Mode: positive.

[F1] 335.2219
81.0701|23.9 "C6H9+",85.0286|100.0 "C4H5O2+",93.0701|22.5 "C7H9+",95.0857|19.7 "C7H11+",105.0702|21.1 "C8H9+",107.0858|19.5 "C8H11+",109.1016|18.4 "C8H13+",119.0859|18.6 "C9H11+",121.1016|19.3 "C9H13+",147.1173|37.2 "C11H15+"
Assignment: Ion formula C20H31O4+; adduct and structure open. Estimated probability 1.00. tR 3.4 min.

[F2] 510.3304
81.0701|39.8 "C6H9+",95.0857|35.2 "C7H11+",97.1014|32.9 "C7H13+",99.0806|42.5 "C6H11O+",125.0966|49.2 "C8H13O+",127.0394|37.1 "C6H7O3+",189.1128|52.8 "C9H17O4+",195.1387|37.5 "C12H19O2+",277.2166|100.0 "C18H29O2+",295.2271|31.0
Assignment: Ion formula C24H48NO10+; adduct and structure open. Estimated probability 0.90. tR 3.4 min.

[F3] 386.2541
67.0546|71.7 "C5H7+",81.0701|100.0 "C6H9+",93.0700|85.4 "C7H9+",95.0857|73.1 "C7H11+",105.0702|84.4 "C8H9+",107.0858|74.9 "C8H11+",119.0859|69.7 "C9H11+",133.1017|92.2 "C10H13+",159.1170|69.4 "C12H15+",216.1386|72.0
Assignment: Ion formula C20H36NO6+; adduct and structure open. Estimated probability 1.00. tR 3.5 min.

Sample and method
Species: Mus musculus
Instrument: Q-Exactive
Preparation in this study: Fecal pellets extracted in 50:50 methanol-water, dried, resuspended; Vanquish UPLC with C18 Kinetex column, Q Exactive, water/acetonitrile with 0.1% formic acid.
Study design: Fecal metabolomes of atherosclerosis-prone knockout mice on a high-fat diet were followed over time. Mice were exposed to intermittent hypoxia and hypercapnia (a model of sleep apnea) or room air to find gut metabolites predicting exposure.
Sample: material: feces
Title: assorted dataset
Repository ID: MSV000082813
